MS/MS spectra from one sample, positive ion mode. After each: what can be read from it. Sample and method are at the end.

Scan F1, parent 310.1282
- top (above 50% of base peak): 136.076 [C8H10NO+ (loss of C7H10O5)]; 251.091 [C13H15O5+ (loss of C2H5NO)]
- high (15-50%): 186.092 [C12H12NO+ (loss of C3H8O5)]; 200.107 [C13H14NO+ (loss of C2H6O5)]; 246.112 [C14H16NO3+ (loss of CH2O2 + H2O)]; 248.103; 264.123 [C14H18NO4+ (loss of CH2O2)]
- mid (4-15%): 101.060 [C5H9O2+]; 111.044 [C6H7O2+ (loss of C9H13NO4)]; 129.055 [C6H9O3+ (loss of C9H11NO3)]; 137.079; 165.055 [C9H9O3+ (loss of C6H11NO3)]; 182.081 [C9H12NO3+ (loss of C6H8O3)]; 207.066 [C11H11O4+ (loss of C4H9NO2)]; 228.102 [C14H14NO2+ (loss of CH6O4)]; 252.095; 265.126; 292.118 [C15H18NO5+ (loss of H2O)]
Assignment: Likely formula C15H19NO6 ([M+H]+, ion C15H20NO6+). Likely class: Carboxylic acids and derivatives. (p = 0.97). tR 2.4 min.
Chance of each structure for C15H19NO6 [M+H]+: 0.17 O=C(O)CCCCC(=O)NC(Cc1ccc(O)cc1)C(=O)O (in silico); 0.83 other

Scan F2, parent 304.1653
- top (above 50% of base peak): 188.071 [C11H10NO2+ (loss of C5H12N2O)]; 287.139 [C16H19N2O3+ (loss of NH3)]
- high (15-50%): 72.081 [C4H10N+]; 100.076 [C5H10NO+]; 146.060 [C9H8NO+ (loss of C7H14N2O2)]; 159.092 [C10H11N2+ (loss of C6H11NO3)]; 205.097 [C11H13N2O2+ (loss of C5H9NO)]; 273.123 [C15H17N2O3+ (loss of CH5N)]; 304.165 [precursor]
- mid (4-15%): 107.085 [C8H11+ (loss of C8H11N3O3)]; 144.081 [C10H10N+ (loss of C6H12N2O3)]; 144.102 [C7H14NO2+ (loss of C9H8N2O)]; 149.096 [C10H13O+ (loss of C6H9N3O2)]; 189.074; 227.118 [C14H15N2O+ (loss of C2H7NO2)]; 255.113 [C15H15N2O2+ (loss of CH7NO)]; 259.144 [C15H19N2O2+ (loss of CH3NO)]; 288.142
Assignment: Likely formula C16H21N3O3 ([M+H]+, ion C16H22N3O3+). (p = 0.96). tR 2.4 min.
Chance of each structure for C16H21N3O3 [M+H]+: 0.20 NCCCCC(=O)NC(Cc1c[nH]c2ccccc12)C(=O)O (in silico); 0.09 Val-trp, CC(C)C(N)C(=O)NC(Cc1c[nH]c2ccccc12)C(=O)O; 0.71 other

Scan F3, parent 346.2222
- top (above 50% of base peak): 85.028 [C4H5O2+]; 100.076 [C5H10NO+]; 346.222 [precursor]
- high (15-50%): 60.081 [C3H10N+]; 121.101 [C9H13+]; 139.112 [C9H15O+]; 185.118 [C10H17O3+ (loss of C7H15NO3)]; 203.128 [C10H19O4+ (loss of C7H13NO2)]; 318.125; 330.124
- mid (4-15%): 56.050 [C3H6N+]; 81.070 [C6H9+]; 97.065 [C6H9O+]; 159.092; 287.147; 300.171; 302.130; 326.114
Assignment: [M+H]+ of CAR 10:1;O2, C17H31NO6 (rule-based lipid annotation). tR 2.9 min.

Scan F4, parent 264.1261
- top (above 50% of base peak): 97.101 [C7H13+ (loss of C4H9NO4S)]; 125.096 [C8H13O+ (loss of C3H9NO3S)]
- high (15-50%): 55.055 [C4H7+]; 83.086 [C6H11+ (loss of C5H11NO4S)]; 115.058 [C6H11S+ (loss of C5H11NO4)]; 143.107 [C8H15O2+ (loss of C3H7NO2S)]; 231.058; 247.100 [C11H19O4S+ (loss of NH3)]; 249.069
- mid (4-15%): 55.018 [C3H3O+]; 72.081 [C4H10N+ (loss of C7H12O4S)]; 107.085 [C8H11+ (loss of C3H11NO4S)]; 126.100; 147.044; 157.068 [C8H13OS+ (loss of C3H9NO3)]; 207.023; 248.103; 264.126 [precursor]
Assignment: Ion formula C11H22NO4S+; adduct and structure open. Likely class: Carboxylic acids and derivatives. (p = 1.00). tR 2.9 min.

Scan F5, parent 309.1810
- top (above 50% of base peak): 136.076 [C8H10NO+ (loss of C8H15NO3)]
- high (15-50%): 69.070 [C5H9+]; 86.097 [C5H12N+]; 146.118 [C7H16NO2+ (loss of C9H9NO2)]; 178.058
- mid (4-15%): 85.028 [C4H5O2+]; 111.117 [C8H15+ (loss of C8H10N2O4)]; 119.049 [C8H7O+ (loss of C8H18N2O3)]; 130.065 [C9H8N+ (loss of C7H17NO4)]; 137.079; 177.055 [C10H9O3+ (loss of C6H16N2O)]; 188.071; 210.160; 238.039; 247.054; 309.181 [precursor]
- low (below 4%): 84.081; 93.070
Assignment: Likely formula C16H24N2O4 ([M+H]+, ion C16H25N2O4+). Likely class: Carboxylic acids and derivatives. (p = 0.96). tR 2.7 min.
Chance of each structure for C16H24N2O4 [M+H]+: 0.10 COC(=O)C(CC(C)C)NC(=O)C(N)Cc1ccc(O)cc1 (in silico); 0.07 CCC(C)C(NC(=O)C(N)Cc1ccc(O)cc1)C(=O)OC (in silico); 0.83 other

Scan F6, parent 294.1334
- top (above 50% of base peak): 120.081 [C8H10N+ (loss of C7H10O5)]
- high (15-50%): 197.081 [C10H13O4+ (loss of C5H7NO)]
- mid (4-15%): 85.028 [C4H5O2+]; 86.096 [C5H12N+]; 101.060 [C5H9O2+ (loss of C10H11NO3)]; 111.044 [C6H7O2+ (loss of C9H13NO3)]; 121.084; 146.118 [C7H16NO2+ (loss of C8H4O3)]; 166.086 [C9H12NO2+ (loss of C6H8O3)]; 170.096 [C12H12N+ (loss of C3H8O5)]; 184.112 [C13H14N+ (loss of C2H6O5)]; 198.084; 230.118 [C14H16NO2+ (loss of CH2O2 + H2O)]; 248.128 [C14H18NO3+ (loss of CH2O2)]
- low (below 4%): 55.055; 129.055; 212.107; 276.123
Assignment: Likely formula C15H19NO5 ([M+H]+, ion C15H20NO5+). Likely class: Carboxylic acids and derivatives. (p = 0.95). tR 3.0 min.
Chance of each structure for C15H19NO5 [M+H]+: 0.22 6-[(1-carboxy-2-phenylethyl)amino]-6-oxohexanoic acid, O=C(O)CCCCC(=O)NC(Cc1ccccc1)C(=O)O (in silico); 0.78 other

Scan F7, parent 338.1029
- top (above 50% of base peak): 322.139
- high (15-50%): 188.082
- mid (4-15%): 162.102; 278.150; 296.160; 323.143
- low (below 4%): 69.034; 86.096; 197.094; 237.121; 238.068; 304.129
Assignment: No confident match or formula. tR 2.3 min.

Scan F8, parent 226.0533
- top (above 50% of base peak): 166.032 [C8H8NOS+ (loss of C2H4O2)]
- high (15-50%): 140.017 [C6H6NOS+ (loss of C4H6O2)]; 208.043 [C10H10NO2S+ (loss of H2O)]; 226.053 [precursor]
- mid (4-15%): 85.065 [C5H9O+ (loss of C5H3NO2S)]; 90.977; 108.044 [C6H6NO+ (loss of C4H6O2S)]; 149.006 [C8H5OS+ (loss of C2H7NO2)]; 149.096; 167.016 [C8H7O2S+ (loss of C2H5NO)]; 167.035; 167.107; 182.027 [C8H8NO2S+ (loss of C2H4O)]; 191.107; 209.047
- low (below 4%): 131.086; 141.020; 209.117
Assignment: Likely formula C10H11NO3S ([M+H]+, ion C10H12NO3S+). (p = 0.90). tR 2.3 min.

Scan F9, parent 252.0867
- top (above 50% of base peak): 91.054 [C7H7+ (loss of C5H7NO5)]; 105.033; 134.045 [C4H8NO4+ (loss of C8H6O)]
- high (15-50%): 88.039 [C3H6NO2+ (loss of C9H8O3)]; 116.034 [C4H6NO3+ (loss of C8H8O2)]
- mid (4-15%): 68.050; 74.024 [C2H4NO2+ (loss of C10H10O3)]; 84.044; 84.081; 86.096; 92.058; 106.037; 120.081; 135.049; 136.076 [C8H10NO+ (loss of C4H4O4)]; 192.102; 206.081 [C11H12NO3+ (loss of CH2O2)]; 207.059
Assignment: Tentative: Phenylacetylaspartic acid (C12H13NO5, [M+H]+), O=C(O)CC(NC(=O)Cc1ccccc1)C(=O)O, or a close isomer. Compound class: Organic acids and derivatives > Carboxylic acids and derivatives. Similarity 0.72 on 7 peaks. tR 2.3 min.

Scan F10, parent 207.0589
- top (above 50% of base peak): 207.059 [precursor]
- high (15-50%): 132.068 [C8H8N2+•]; 165.048 [C8H9N2S+ (loss of C2H2O)]; 174.079 [C10H10N2O+•]
- mid (4-15%): 166.032 [C8H8NOS+ (loss of C2H3N)]
- low (below 4%): 84.960; 125.986; 131.060 [C8H7N2+ (loss of C2H4OS)]; 133.052; 133.072; 143.997; 148.022 [C8H6NS+ (loss of C2H5NO)]; 164.040; 166.051; 167.036; 175.082; 189.048
Assignment: Ion formula C10H11N2OS+; adduct and structure open. Likely class: Indoles and derivatives. (p = 1.00). tR 2.2 min.

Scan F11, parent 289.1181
- top (above 50% of base peak): 217.097 [C12H13N2O2+ (loss of C3H4O2)]; 289.118 [precursor]
- mid (4-15%): 84.081 [C5H10N+]; 86.096 [C5H12N+]; 90.977; 137.060 [C8H9O2+ (loss of C7H8N2O2)]; 162.091 [C10H12NO+ (loss of C5H5NO3)]; 187.087 [C11H11N2O+ (loss of C4H6O3)]; 188.071 [C11H10NO2+ (loss of C4H7NO2)]; 190.086 [C11H12NO2+ (loss of C4H5NO2)]; 216.089 [C12H12N2O2+•]; 218.101; 229.097 [C13H13N2O2+ (loss of C2H4O2)]
- low (below 4%): 106.050 [C3H8NO3+ (loss of C12H9NO)]; 141.102 [C7H13N2O+ (loss of C8H4O3)]; 179.070 [C10H11O3+ (loss of C5H6N2O)]; 189.102 [C11H13N2O+ (loss of C4H4O3)]; 271.108 [C15H15N2O3+ (loss of H2O)]
Assignment: Ion formula C15H17N2O4+; adduct and structure open. (p = 1.00). tR 2.5 min.

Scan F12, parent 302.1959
- top (above 50% of base peak): 81.070 [C6H9+]; 99.080 [C6H11O+]; 302.196 [precursor]
- high (15-50%): 60.081 [C3H10N+]; 85.028 [C4H5O2+]
- mid (4-15%): 86.096 [C5H12N+]; 100.084; 130.050 [C5H8NO3+ (loss of C10H20O2)]; 144.102 [C7H14NO2+ (loss of C8H14O3)]; 159.101 [C8H15O3+ (loss of C7H13NO2)]; 243.122 [C12H19O5+ (loss of C3H9N)]
- low (below 4%): 72.081; 82.073; 141.091; 142.123; 144.138; 145.050; 189.063
Assignment: Likely formula C15H27NO5 ([M+H]+, ion C15H28NO5+). (p = 0.92). tR 2.4 min.
Chance of each structure for C15H27NO5 [M+H]+: 0.12 CC1CCCC(CC(=O)OC(CC(=O)[O-])C[N+](C)(C)C)O1 (in silico); 0.03 CCC1CCC(CC(=O)OC(CC(=O)[O-])C[N+](C)(C)C)O1 (in silico); 0.85 other

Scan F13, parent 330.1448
- top (above 50% of base peak): 330.145 [precursor]
- high (15-50%): 86.096 [C5H12N+]
- mid (4-15%): 58.066 [C3H8N+]; 70.065 [C4H8N+]; 142.123; 187.144; 215.139; 217.097 [C12H13N2O2+ (loss of C5H7NO2)]; 219.134; 243.113 [C14H15N2O2+ (loss of C3H5NO2)]; 286.155 [C16H20N3O2+ (loss of CO2)]; 312.134 [C17H18N3O3+ (loss of H2O)]
- low (below 4%): 72.081 [C4H10N+]; 74.060 [C3H8NO+]; 84.081 [C5H10N+]; 146.118; 287.158; 288.150
Assignment: Likely formula C17H19N3O4 ([M+H]+, ion C17H20N3O4+). (p = 0.93). tR 2.2 min.
Chance of each structure for C17H19N3O4 [M+H]+: 0.13 O=C(O)c1cn(C2CC2)c2cc(N3CCNCC3)c(O)cc2c1=O; 0.03 CC1COc2c(N3CCNCC3)ccc3c(=O)c(C(=O)O)cn1c23 (in silico); 0.84 other

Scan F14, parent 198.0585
- top (above 50% of base peak): 108.044 [C6H6NO+ (loss of C3H6OS)]; 156.048 [C7H10NOS+ (loss of C2H2O)]
- high (15-50%): 109.052 [C6H7NO+•]; 198.059 [precursor]
- mid (4-15%): 109.048; 150.055 [C8H8NO2+ (loss of CH4S)]; 151.063; 157.051
- low (below 4%): 141.024; 158.044
Assignment: Ion formula C9H12NO2S+; adduct and structure open. Likely class: Phenols. (p = 1.00). tR 2.4 min.

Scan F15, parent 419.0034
- top (above 50% of base peak): 221.019 [C6H11ClNaO5+ (loss of C6H8Cl2O3)]; 238.985 [C6H10Cl2NaO4+ (loss of C6H9ClO4)]; 419.003 [precursor]
- high (15-50%): 85.028 [C4H5O2+]; 200.990; 240.982
- mid (4-15%): 86.096; 120.081; 202.987; 203.008 [C6H9ClNaO4+]; 223.016
- low (below 4%): 123.002; 165.013; 182.027; 182.979; 222.022; 239.988; 271.074
Assignment: [M+Na]+ of C12H19Cl3O8. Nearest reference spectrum Sucralose, OCC1OC(OC2(CCl)OC(CCl)C(O)C2O)C(O)C(O)C1Cl; the fit is partial, so an isomer is as likely. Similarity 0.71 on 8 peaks. tR 2.4 min.

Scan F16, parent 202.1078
- top (above 50% of base peak): 144.066 [C6H10NO3+ (loss of C3H6O)]
- high (15-50%): 98.060 [C5H8NO+ (loss of C4H8O3)]; 102.055 [C4H8NO2+ (loss of C5H8O2)]; 112.076 [C6H10NO+ (loss of C3H6O3)]; 114.091 [C6H12NO+ (loss of C3H4O3)]; 116.071 [C5H10NO2+ (loss of C4H6O2)]; 156.102 [C8H14NO2+ (loss of CH2O2)]; 158.081 [C7H12NO3+ (loss of C2H4O)]; 202.108 [precursor]
- mid (4-15%): 70.065 [C4H8N+ (loss of C5H8O4)]; 96.081 [C6H10N+ (loss of C3H6O4)]; 109.065 [C7H9O+ (loss of C2H7NO3)]; 126.055 [C6H8NO2+ (loss of C3H8O2)]; 132.970; 142.087 [C7H12NO2+ (loss of C2H4O2)]; 145.069; 169.086; 184.097 [C9H14NO3+ (loss of H2O)]
Assignment: Ion formula C9H16NO4+; adduct and structure open. (p = 1.00). tR 2.2 min.

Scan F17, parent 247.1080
- top (above 50% of base peak): 159.092 [C10H11N2+ (loss of C3H4O3)]; 188.071 [C11H10NO2+ (loss of C2H5NO)]; 201.103 [C12H13N2O+ (loss of CH2O2)]
- high (15-50%): 124.087; 130.065 [C9H8N+ (loss of C4H7NO3)]; 162.112; 187.087 [C11H11N2O+ (loss of C2H4O2)]; 189.102; 205.097 [C11H13N2O2+ (loss of C2H2O)]; 247.107 [precursor]
- mid (4-15%): 97.101; 109.065; 125.096; 132.081 [C9H10N+ (loss of C4H5NO3)]; 146.060 [C9H8NO+ (loss of C4H7NO2)]; 162.091; 169.086; 189.074
Assignment: Formula C13H14N2O3, ion [M+H]+. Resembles N-Acetyltryptophan (CC(O)=NC(Cc1c[nH]c2ccccc12)C(=O)O) but not peak for peak; possibly an isomer. Class: Organic acids and derivatives > Carboxylic acids and derivatives. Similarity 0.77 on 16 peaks. tR 2.9 min.

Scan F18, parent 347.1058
- top (above 50% of base peak): 301.100 [C16H17N2O2S+ (loss of CH2O2)]
- high (15-50%): 109.052 [C6H7NO+•]; 259.090 [C14H15N2OS+ (loss of C3H4O3)]; 302.104; 347.105 [precursor]
- mid (4-15%): 108.044 [C6H6NO+]; 119.073 [C8H9N+•]; 140.017 [C6H6NOS+]; 187.144; 242.063 [C14H12NOS+ (loss of C3H7NO3)]; 260.094; 283.090 [C16H15N2OS+ (loss of CH2O2 + H2O)]
- low (below 4%): 86.096; 120.081; 150.037; 284.074; 305.095; 328.129
Assignment: Likely formula C17H18N2O4S ([M+H]+, ion C17H19N2O4S+). Likely class: Carboxylic acids and derivatives. (p = 0.90). tR 2.5 min.

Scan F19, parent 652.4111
- top (above 50% of base peak): 89.060 [C4H9O2+]; 133.086 [C6H13O3+]
- mid (4-15%): 87.044 [C4H7O2+]; 177.112 [C8H17O4+]
- low (below 4%): 73.065 [C4H9O+]; 90.063; 91.891; 107.070; 117.091 [C6H13O2+]; 131.071 [C6H11O3+]; 134.090; 175.097 [C8H15O4+]
Assignment: C28H58O15, [M+NH4]+: HO-PEG14-OH or an isomer (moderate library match). OCCOCCOCCOCCOCCOCCOCCOCCOCCOCCOCCOCCOCCOCCO. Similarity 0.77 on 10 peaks. tR 2.9 min.

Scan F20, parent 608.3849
- top (above 50% of base peak): 89.060 [C4H9O2+]; 133.086 [C6H13O3+]
- mid (4-15%): 86.096; 87.044 [C4H7O2+]; 144.066; 161.092; 177.112 [C8H17O4+]
- low (below 4%): 72.081; 73.065; 84.044; 90.063; 117.091; 120.081; 131.070; 134.089; 175.097; 221.139; 233.165
Assignment: Ion formula C26H58NO14+; adduct and structure open. (p = 0.99). tR 2.8 min.

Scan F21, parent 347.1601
- top (above 50% of base peak): 273.123 [C15H17N2O3+ (loss of C3H6O2)]; 315.134 [C17H19N2O4+ (loss of CH4O)]
- high (15-50%): 255.113 [C15H15N2O2+ (loss of C3H8O3)]; 274.107 [C15H16NO4+ (loss of C3H7NO)]; 316.137; 347.160 [precursor]
- mid (4-15%): 72.081 [C4H10N+]; 86.096 [C5H12N+]; 89.060; 99.044 [C5H7O2+]; 146.118 [C7H16NO2+]; 227.118 [C14H15N2O+ (loss of C4H8O4)]; 228.102 [C14H14NO2+ (loss of C4H9NO3)]; 256.097 [C15H14NO3+ (loss of C3H9NO2)]; 256.116; 274.127; 287.139 [C16H19N2O3+ (loss of C2H4O2)]; 329.149 [C18H21N2O4+ (loss of H2O)]
Assignment: Ion formula C18H23N2O5+; adduct and structure open. (p = 0.99). tR 2.7 min.

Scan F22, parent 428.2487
- top (above 50% of base peak): 87.044 [C4H7O2+]; 89.060 [C4H9O2+]; 133.086 [C6H13O3+]
- high (15-50%): 69.034 [C4H5O+]; 70.065; 72.081; 83.049 [C5H7O+]; 86.096; 99.044 [C5H7O2+]; 111.044 [C6H7O2+]; 131.070 [C6H11O3+]; 155.070 [C8H11O3+]; 411.222 [C18H35O10+ (loss of NH3)]
- mid (4-15%): 84.081; 125.060 [C7H9O2+]; 141.055 [C7H9O3+]; 151.097 [C6H15O4+]; 175.096 [C8H15O4+]
Assignment: Ion formula C18H38NO10+; adduct and structure open. (p = 0.99). tR 2.4 min.

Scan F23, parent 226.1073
- top (above 50% of base peak): 164.071 [C9H10NO2+ (loss of C2H6O2)]
- high (15-50%): 136.076 [C8H10NO+ (loss of C3H6O3)]; 208.097 [C11H14NO3+ (loss of H2O)]; 226.107 [precursor]
- mid (4-15%): 90.977; 165.074; 186.059; 209.100
- low (below 4%): 84.960; 86.096; 108.081; 121.101; 139.063; 143.997; 161.969; 162.007; 166.032; 167.107
Assignment: Likely formula C11H15NO4 ([M+H]+, ion C11H16NO4+). (p = 0.93). tR 2.6 min.

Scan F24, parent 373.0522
- top (above 50% of base peak): 253.095 [C12H15NO5+•]
- mid (4-15%): 72.081 [C4H10N+]; 100.022 [C4H6NS+]; 140.017 [C6H6NOS+]; 144.009; 146.027 [C5H8NO2S+]; 166.032 [C8H8NOS+]; 184.043 [C8H10NO2S+ (loss of C6H7NO4S)]; 189.102 [C11H13N2O+ (loss of C3H4O5S2)]; 190.017 [C6H8NO4S+ (loss of C8H9NO2S)]; 208.043 [C10H10NO2S+ (loss of C4H7NO4S)]; 231.113 [C13H15N2O2+ (loss of CH2O4S2)]; 254.098; 327.047 [C13H15N2O4S2+ (loss of CH2O2)]
- low (below 4%): 84.081; 86.096; 142.032; 175.984
Assignment: Formula only (level 4): C14H16N2O6S2, [M+H]+. tR 2.3 min.

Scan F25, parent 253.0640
- top (above 50% of base peak): 177.055 [C10H9O3+ (loss of CH4N2S)]
- high (15-50%): 139.033 [C6H7N2S+ (loss of C5H6O3)]; 145.029 [C9H5O2+ (loss of C2H8N2OS)]; 178.058; 181.043 [C8H9N2OS+ (loss of C3H4O2)]; 207.059 [C10H11N2OS+ (loss of CH2O2)]; 253.064 [precursor]
- mid (4-15%): 146.032
- low (below 4%): 86.097; 87.044; 91.892; 108.064; 117.034; 149.059; 161.071; 165.048; 194.028; 225.123
Assignment: Likely formula C11H12N2O3S ([M+H]+, ion C11H13N2O3S+). (p = 0.74). tR 2.5 min.

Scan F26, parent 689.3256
- top (above 50% of base peak): 70.065 [C4H8N+]; 428.214 [C18H30N5O7+]
- high (15-50%): 120.081 [C8H10N+]; 126.055 [C6H8NO2+]; 147.077 [C5H11N2O3+]; 234.108 [C8H16N3O5+]; 234.124 [C12H16N3O2+]; 331.161 [C13H23N4O6+]; 359.171; 429.217
- mid (4-15%): 98.060 [C5H8NO+]; 130.050 [C5H8NO3+]; 185.092 [C8H13N2O3+]; 195.113 [C10H15N2O2+]; 217.082 [C8H13N2O5+]; 282.145 [C13H20N3O4+]; 300.135; 300.152 [C8H22N5O7+]
Assignment: Likely formula C31H44N8O10 ([M+H]+, ion C31H45N8O10+). (p = 0.97). tR 2.5 min.

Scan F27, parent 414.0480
- top (above 50% of base peak): 85.028 [C4H5O2+]; 198.993 [C6H9Cl2O3+]
- high (15-50%): 70.065; 86.096; 121.005 [C4H6ClO2+]; 163.016 [C6H8ClO3+]; 180.982 [C6H7Cl2O2+]; 200.990; 229.155
- mid (4-15%): 57.034 [C3H5O+]; 72.081; 84.081; 145.005 [C6H6ClO2+]; 180.042 [C6H11ClNO3+]; 182.979; 201.124; 210.058; 216.019 [C6H12Cl2NO3+ (loss of C6H11ClO5)]
Assignment: Ion formula C12H23Cl3NO8+; adduct and structure open. Likely class: Organooxygen compounds. (p = 1.00). tR 2.4 min.

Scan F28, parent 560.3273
- top (above 50% of base peak): 89.060 [C4H9O2+]; 133.086 [C6H13O3+]
- high (15-50%): 87.044 [C4H7O2+]; 99.044 [C5H7O2+]; 111.044 [C6H7O2+]; 155.070 [C8H11O3+]
- mid (4-15%): 69.034 [C4H5O+]; 73.029 [C3H5O2+]; 83.049 [C5H7O+]; 95.049 [C6H7O+]; 125.060 [C7H9O2+]; 129.055 [C6H9O3+]; 131.070 [C6H11O3+]; 137.060 [C8H9O2+]; 173.081 [C8H13O4+]; 177.112 [C8H17O4+]; 195.123 [C8H19O5+]
- low (below 4%): 90.063
Assignment: Likely formula C24H46O13 ([M+NH4]+, ion C24H50NO13+). (p = 0.98). tR 2.7 min.

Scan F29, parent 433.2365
- top (above 50% of base peak): 85.028 [C4H5O2+]
- high (15-50%): 130.086 [C6H12NO2+]; 253.143 [C14H21O4+ (loss of C6H16N2O2S)]; 433.236 [precursor]
- mid (4-15%): 60.081 [C3H10N+]; 81.070 [C6H9+]; 84.081 [C5H10N+]; 86.032; 86.096 [C5H12N+]; 87.044 [C4H7O2+]; 89.060 [C4H9O2+]; 109.101 [C8H13+]; 123.117 [C9H15+]; 144.102 [C7H14NO2+]; 151.112 [C10H15O+]; 154.032 [C7H8NOS+]; 169.122 [C10H17O2+]; 254.147
Assignment: Likely formula C20H36N2O6S ([M+H]+, ion C20H37N2O6S+). (p = 0.90). tR 2.8 min.
Chance of each structure for C20H36N2O6S [M+H]+: 0.14 CCCCCC=CC(CC(=O)OC(CC(=O)[O-])C[N+](C)(C)C)SCC(N)C(=O)O (in silico); 0.03 CCCCCC=CC(CC(=O)OC(CCC(=O)[O-])[N+](C)(C)C)SCC(N)C(=O)O (in silico); 0.83 other

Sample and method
Organism or sample type: Homo sapiens
MS platform: Q Exactive
Study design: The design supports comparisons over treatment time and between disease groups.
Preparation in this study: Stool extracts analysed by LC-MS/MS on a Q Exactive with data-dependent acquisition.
Sample metadata: time: week 0; material: feces; clinical group: Crohn's disease
Dataset: Untargeted Metabolomics Samples UCSD
Accession: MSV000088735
